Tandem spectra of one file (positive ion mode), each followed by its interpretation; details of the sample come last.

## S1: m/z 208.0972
++++ (above 60% of base peak) at m/z 108.045 [C6H6NO+ loss of C5H8O2],101.060 [C5H9O2+ loss of C6H5NO].
+++ (25-60%) at m/z 180.102 [C10H14NO2+ loss of CO],55.055 [C4H7+ loss of C7H7NO3],120.081 [C8H10N+ loss of C3H4O3],122.060 [C7H8NO+ loss of C4H6O2],162.092 [C10H12NO+ loss of CH2O2].
++ (5-25%) at m/z 150.091 [C9H12NO+ loss of C2H2O2],208.097 [C11H14NO3+ precursor],149.060 [C9H9O2+ loss of C2H5NO],83.049 [C5H7O+ loss of C6H7NO2],80.050 [C5H6N+ loss of C6H8O3],148.076 [C9H10NO+ loss of C2H4O2],184.970,134.096 [C9H12N+ loss of C2H2O3],203.938.
+ (below 5%) at m/z 59.050 [C3H7O+ loss of C8H7NO2],185.927,94.065 [C6H8N+ loss of C5H6O3],105.070 [C8H9+ loss of C3H5NO3],206.056,87.946.
-> The ion is C11H14NO3+. RT 2.6 min.
Ranked candidates: 5-[2-formyl-5-(hydroxymethyl)pyrrol-1-yl]pentanoic acid, O=Cc1ccc(CO)n1CCCCC(=O)O as [M+H-H2O]+ (in silico) 0.06; CC(C)C1C(=O)OCc2ccc(C=O)n21 as [M+H]+ 0.06; CC(CC(=O)O)Cn1c(C=O)ccc1CO as [M+H-H2O]+ (in silico) 0.03; none of these 0.85

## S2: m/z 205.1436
++++ (above 60% of base peak) at m/z 89.060 [C4H9O2+ loss of C6H12O2],59.050 [C3H7O+ loss of C7H14O3].
++ (5-25%) at m/z 188.071,84.960,146.060,87.044 [C4H7O2+ loss of C6H14O2],160.076,103.075 [C5H11O2+ loss of C5H10O2],170.060,147.102 [C7H15O3+ loss of C3H6O],118.065.
+ (below 5%) at m/z 114.032,73.000,135.877,102.970,110.026.
-> The ion is C10H21O4+. Another ion of the same compound would help confirm this. RT 2.8 min.

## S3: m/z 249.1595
++++ (above 60% of base peak) at m/z 114.091 [C6H12NO+ loss of C8H9NO],131.118 [C6H15N2O+ loss of C8H6O].
+++ (25-60%) at m/z 190.123 [C12H16NO+ loss of C2H5NO],249.161 [C14H21N2O2+ precursor],72.081 [C4H10N+ loss of C10H11NO2].
++ (5-25%) at m/z 91.054 [C7H7+ loss of C7H14N2O2],207.150 [C12H19N2O+ loss of C2H2O],84.960,59.050 [C3H7O+ loss of C11H14N2O].
+ (below 5%) at m/z 192.912,91.910,65.013.
-> The ion is C14H21N2O2+. Likely class: Benzene and substituted derivatives. RT 2.8 min.

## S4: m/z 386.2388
++++ (above 60% of base peak) at m/z 87.044 [C4H7O2+].
+++ (25-60%) at m/z 103.039 [C4H7O3+],89.060 [C4H9O2+].
++ (5-25%) at m/z 133.086 [C6H13O3+],70.065,59.050 [C3H7O+],86.096,117.054 [C5H9O3+],91.911.
+ (below 5%) at m/z 147.065 [C6H11O4+],190.077,72.081,154.075,145.822.
-> Likely formula C16H32O9 ([M+NH4]+, ion C16H36NO9+). RT 2.8 min.
Ranked candidates for C16H32O9 [M+NH4]+: COCCOCCOCCOCCOCCOCCOCC(=O)OC 0.50; COCCOCCOCCOCCOCCOCCOCCC(=O)O 0.08; none of these 0.42

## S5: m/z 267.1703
++++ (above 60% of base peak) at m/z 89.060,267.172 [C14H23N2O3+ precursor].
+++ (25-60%) at m/z 59.050 [C3H7O+],133.086.
++ (5-25%) at m/z 103.076 [C5H11O2+ loss of C9H12N2O],135.092,249.160 [C14H21N2O2+ loss of H2O].
+ (below 5%) at m/z 126.165,99.854,83.032.
-> Likely formula C14H22N2O3 ([M+H]+, ion C14H23N2O3+). RT 2.9 min.

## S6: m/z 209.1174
++++ (above 60% of base peak) at m/z 153.055 [C8H9O3+ loss of C4H8],191.107 [C12H15O2+ loss of H2O],163.111 [C11H15O+ loss of CH2O2].
+++ (25-60%) at m/z 123.080 [C8H11O+ loss of C4H6O2],151.112 [C10H15O+ loss of C2H2O2],149.060 [C9H9O2+ loss of C3H8O],121.101 [C9H13+ loss of C3H4O3].
++ (5-25%) at m/z 93.070 [C7H9+ loss of C5H8O3],209.117 [C12H17O3+ precursor],121.065 [C8H9O+ loss of C4H8O2],107.086 [C8H11+ loss of C4H6O3],135.117 [C10H15+ loss of C2H2O3],119.086 [C9H11+ loss of C3H6O3],149.096 [C10H13O+ loss of C2H4O2],145.101 [C11H13+ loss of CH2O2 + H2O],167.143,149.132,99.044 [C5H7O2+ loss of C7H10O],79.055 [C6H7+ loss of C6H10O3],133.102 [C10H13+ loss of C2H4O3],71.050 [C4H7O+ loss of C8H10O2],105.070 [C8H9+ loss of C4H8O3].
-> The ion is C12H17O3+. RT 3.0 min.

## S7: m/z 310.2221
++++ (above 60% of base peak) at m/z 87.044 [C4H7O2+],89.060 [C4H9O2+].
+++ (25-60%) at m/z 133.086 [C6H13O3+ loss of C8H19NO3],101.060 [C5H9O2+],59.050 [C3H7O+],310.222 [C14H32NO6+ precursor].
++ (5-25%) at m/z 88.047,147.102 [C7H15O3+ loss of C7H17NO3],103.075 [C5H11O2+],84.081,177.112 [C8H17O4+ loss of C6H15NO2],191.127 [C9H19O4+ loss of C5H13NO2],266.145.
+ (below 5%) at m/z 75.877,55.074,63.094.
-> Likely formula C14H28O6 ([M+NH4]+, ion C14H32NO6+). Likely class: Organooxygen compounds. RT 3.1 min.
Ranked candidates for C14H28O6 [M+NH4]+: C1COCCCOCCOCCOCCOCCOC1 (in silico) 0.06; C1COCCOCCCOCCOCCOCCOC1 (in silico) 0.06; 2,3-dimethyl-1,4,7,10,13,16-hexaoxacyclooctadecane, CC1OCCOCCOCCOCCOCCOC1C 0.06; CC1COCC(C)OCCOCCOCCOCCO1 (in silico) 0.03; none of these 0.79

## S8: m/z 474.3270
++++ (above 60% of base peak) at m/z 89.060 [C4H9O2+],133.086 [C6H13O3+].
++ (5-25%) at m/z 59.050 [C3H7O+],159.065 [C7H11O4+],147.101 [C7H15O3+],87.044 [C4H7O2+],216.124 [C10H18NO4+],103.075 [C5H11O2+],70.066,177.111 [C8H17O4+],457.167,74.061.
+ (below 5%) at m/z 191.128 [C9H19O4+],343.035,163.795,86.097,247.149 [C19H19+],241.295,56.047.
-> Likely formula C21H44O10 ([M+NH4]+, ion C21H48NO10+). Likely class: Organooxygen compounds. RT 3.3 min.
Ranked candidates for C21H44O10 [M+NH4]+: CCOCCOCCOCCOCCOCCOCCOCCOCCOCCOC 0.12; none of these 0.88

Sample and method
Sample origin: Homo sapiens
Mass spectrometer: Q Exactive
This injection: extract: 80% methanol; time: waking; material: saliva
Data set: SEED - Saliva Dataset
